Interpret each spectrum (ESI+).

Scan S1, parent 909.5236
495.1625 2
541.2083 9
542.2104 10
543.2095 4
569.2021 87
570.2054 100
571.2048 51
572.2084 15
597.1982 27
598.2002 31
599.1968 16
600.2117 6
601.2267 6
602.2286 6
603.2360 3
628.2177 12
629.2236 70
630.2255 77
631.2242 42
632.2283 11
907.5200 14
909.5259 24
Unassigned. Retention time: 268 s. Energy setting: 20.

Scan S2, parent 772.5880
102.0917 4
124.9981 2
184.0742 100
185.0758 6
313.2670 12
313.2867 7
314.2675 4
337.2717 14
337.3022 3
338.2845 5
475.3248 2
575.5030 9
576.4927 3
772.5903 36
The ion is C43H83NO8P+. Likely class: Glycerophospholipids. (p = 0.99). Retention time: 268 s. Energy setting: 20.
Annotated peaks: 313.2867 = C23H37+; 337.2717 = C21H37O3+; 575.5030 = C37H67O4+; 772.5903 = precursor

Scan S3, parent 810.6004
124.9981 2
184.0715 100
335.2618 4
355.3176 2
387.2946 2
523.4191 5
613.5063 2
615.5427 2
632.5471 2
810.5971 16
Lipid: PC 38:4 (C46H84NO8P, [M+H]+). Retention time: 269 s. Energy setting: 20.
Annotated peaks: 184.0715 = C5H15NO4P+; 810.5971 = precursor

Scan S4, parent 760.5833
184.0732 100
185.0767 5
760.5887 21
C42H83NO8P+; most likely C42H82NO8P as [M+H]+. No structure assigned. Likely class: Glycerophospholipids. (p = 0.98). Retention time: 269 s. Energy setting: 20.
Annotated peaks: 184.0732 = C5H15NO4P+; 760.5887 = precursor

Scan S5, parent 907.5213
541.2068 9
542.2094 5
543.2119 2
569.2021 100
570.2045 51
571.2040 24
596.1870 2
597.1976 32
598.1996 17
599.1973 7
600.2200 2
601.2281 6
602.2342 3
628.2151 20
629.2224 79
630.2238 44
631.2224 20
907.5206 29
No confident match or formula. Retention time: 270 s. Energy setting: 20.

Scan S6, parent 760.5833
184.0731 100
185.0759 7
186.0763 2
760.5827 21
PC 34:1, C42H82NO8P, [M+H]+; phosphatidylcholine by its class-specific fragments. Only the total of carbons and double bonds is known. Retention time: 270 s. Energy setting: 20.
Annotated peaks: 184.0731 = C5H15NO4P+; 760.5827 = precursor

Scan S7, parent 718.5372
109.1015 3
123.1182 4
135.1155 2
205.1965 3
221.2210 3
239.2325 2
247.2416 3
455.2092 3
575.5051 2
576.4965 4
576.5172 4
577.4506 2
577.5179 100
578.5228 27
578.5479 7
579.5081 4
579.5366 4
[M+H]+ of PE 34:1, C39H76NO8P (rule-based lipid annotation). Only the total of carbons and double bonds is known. Retention time: 271 s. Energy setting: 20.
Annotated peaks: 577.5179 = C37H69O4+; 579.5081 = C33H72O5P+

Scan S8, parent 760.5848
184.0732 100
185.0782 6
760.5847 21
C42H83NO8P+; most likely C42H82NO8P as [M+H]+. No structure assigned. Likely class: Glycerophospholipids. (p = 0.98). Retention time: 271 s. Energy setting: 20.
Annotated peaks: 184.0732 = C5H15NO4P+; 760.5847 = precursor

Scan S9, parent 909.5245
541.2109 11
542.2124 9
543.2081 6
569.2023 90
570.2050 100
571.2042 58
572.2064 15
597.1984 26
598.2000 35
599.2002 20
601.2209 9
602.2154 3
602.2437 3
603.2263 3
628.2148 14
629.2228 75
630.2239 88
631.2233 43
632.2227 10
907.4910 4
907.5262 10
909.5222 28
Unknown. Retention time: 273 s. Energy setting: 20.

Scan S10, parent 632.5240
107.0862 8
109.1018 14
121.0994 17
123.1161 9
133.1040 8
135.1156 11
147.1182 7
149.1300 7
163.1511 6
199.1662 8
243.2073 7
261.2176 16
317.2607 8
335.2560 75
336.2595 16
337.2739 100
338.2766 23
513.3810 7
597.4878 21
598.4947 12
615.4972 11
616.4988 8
DG 18:2_18:3, C39H66O5, [M+NH4]+; diacylglycerol by its class-specific fragments. Double-bond positions are not determined. Retention time: 273 s. Energy setting: 20.
Annotated peaks: 107.0862 = C8H11+; 109.1018 = C8H13+; 121.0994 = C9H13+; 123.1161 = C9H15+; 135.1156 = C10H15+; 147.1182 = C11H15+; 335.2560 = C21H35O3+; 337.2739 = C21H37O3+; 597.4878 = C39H65O4+ (loss of H2O + NH3); 615.4972 = C39H67O5+ (loss of NH3); 616.4988 = C38H66NO5+ (loss of CH4)

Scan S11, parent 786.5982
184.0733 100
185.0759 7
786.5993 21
The ion is C44H85NO8P+. Likely class: Glycerophospholipids. (p = 1.00). Retention time: 274 s. Energy setting: 20.
Annotated peaks: 184.0733 = C5H15NO4P+; 786.5993 = precursor

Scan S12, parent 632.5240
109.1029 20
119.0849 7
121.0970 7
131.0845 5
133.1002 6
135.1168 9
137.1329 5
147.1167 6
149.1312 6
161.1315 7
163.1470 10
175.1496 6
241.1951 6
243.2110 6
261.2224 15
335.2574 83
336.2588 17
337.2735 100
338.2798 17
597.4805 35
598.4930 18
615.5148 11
The ion is C39H70NO5+. Likely class: Glycerolipids. (p = 1.00). Retention time: 274 s. Energy setting: 20.
Annotated peaks: 109.1029 = C8H13+; 119.0849 = C9H11+; 131.0845 = C10H11+; 133.1002 = C10H13+; 135.1168 = C10H15+; 137.1329 = C10H17+; 147.1167 = C11H15+; 149.1312 = C11H17+; 161.1315 = C12H17+; 163.1470 = C12H19+; 175.1496 = C13H19+; 241.1951 = C18H25+; 243.2110 = C18H27+; 261.2224 = C18H29O+; 335.2574 = C21H35O3+; 337.2735 = C21H37O3+

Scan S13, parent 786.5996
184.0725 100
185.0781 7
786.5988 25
The ion is C44H85NO8P+. Likely class: Glycerophospholipids. (p = 1.00). Retention time: 275 s. Energy setting: 20.
Annotated peaks: 184.0725 = C5H15NO4P+; 786.5988 = precursor

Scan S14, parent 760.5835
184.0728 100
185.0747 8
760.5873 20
C42H83NO8P+; most likely C42H82NO8P as [M+H]+. No structure assigned. Likely class: Glycerophospholipids. (p = 0.96). Retention time: 275 s. Energy setting: 20.
Annotated peaks: 184.0728 = C5H15NO4P+; 760.5873 = precursor

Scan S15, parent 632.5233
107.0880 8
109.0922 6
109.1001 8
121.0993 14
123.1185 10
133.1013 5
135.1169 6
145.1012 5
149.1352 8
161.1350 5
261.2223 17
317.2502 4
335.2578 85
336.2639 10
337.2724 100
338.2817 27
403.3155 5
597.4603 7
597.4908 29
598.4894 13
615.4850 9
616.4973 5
Level 3: DG 18:2_18:3 | C39H66O5 | [M+NH4]+. Double-bond positions are not determined. Retention time: 275 s. Energy setting: 20.
Annotated peaks: 109.1001 = C8H13+; 123.1185 = C9H15+; 133.1013 = C10H13+; 135.1169 = C10H15+; 145.1012 = C11H13+; 261.2223 = C18H29O+; 317.2502 = C21H33O2+; 335.2578 = C21H35O3+; 337.2724 = C21H37O3+; 597.4908 = C39H65O4+ (loss of H2O + NH3); 598.4894 = C38H64NO4+ (loss of CH6O); 616.4973 = C38H66NO5+ (loss of CH4)

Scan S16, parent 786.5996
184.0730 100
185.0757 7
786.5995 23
The ion is C44H85NO8P+. Likely class: Glycerophospholipids. (p = 0.99). Retention time: 276 s. Energy setting: 20.
Annotated peaks: 184.0730 = C5H15NO4P+; 786.5995 = precursor

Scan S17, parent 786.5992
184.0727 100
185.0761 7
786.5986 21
The ion is C44H85NO8P+. Likely class: Glycerophospholipids. (p = 1.00). Retention time: 277 s. Energy setting: 20.
Annotated peaks: 184.0727 = C5H15NO4P+; 786.5986 = precursor

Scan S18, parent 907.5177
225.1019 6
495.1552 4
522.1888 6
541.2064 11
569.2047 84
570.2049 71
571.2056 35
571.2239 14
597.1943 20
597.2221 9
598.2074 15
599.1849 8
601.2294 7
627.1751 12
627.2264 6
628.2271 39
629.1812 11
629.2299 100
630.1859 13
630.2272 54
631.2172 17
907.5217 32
Not annotated. Retention time: 277 s. Energy setting: 20.

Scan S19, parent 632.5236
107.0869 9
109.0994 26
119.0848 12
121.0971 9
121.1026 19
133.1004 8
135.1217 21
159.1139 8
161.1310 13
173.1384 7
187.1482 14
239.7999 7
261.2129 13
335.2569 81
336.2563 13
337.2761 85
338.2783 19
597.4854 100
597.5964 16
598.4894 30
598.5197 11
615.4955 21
The ion is C39H70NO5+. (p = 1.00). Retention time: 278 s. Energy setting: 20.
Annotated peaks: 107.0869 = C8H11+; 109.0994 = C8H13+; 119.0848 = C9H11+; 121.1026 = C9H13+; 133.1004 = C10H13+; 161.1310 = C12H17+; 187.1482 = C14H19+; 335.2569 = C21H35O3+; 336.2563 = C20H34NO3+; 337.2761 = C21H37O3+; 597.4854 = C39H65O4+ (loss of H2O + NH3); 615.4955 = C39H67O5+ (loss of NH3)

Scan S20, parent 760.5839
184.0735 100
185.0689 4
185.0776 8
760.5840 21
Lipid: PC 34:1 (C42H82NO8P, [M+H]+). Retention time: 279 s. Energy setting: 20.
Annotated peaks: 184.0735 = C5H15NO4P+; 760.5840 = precursor

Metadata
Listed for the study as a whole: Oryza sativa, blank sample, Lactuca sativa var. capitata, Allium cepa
Mass spectrometer: Waters Xevo G2 Q-Tof
This injection: growth med: soil (promix and vermiculite); cultivar: Panna; organism: Cucumis melo var. cantalupo; tissue: leaf, stem
Project: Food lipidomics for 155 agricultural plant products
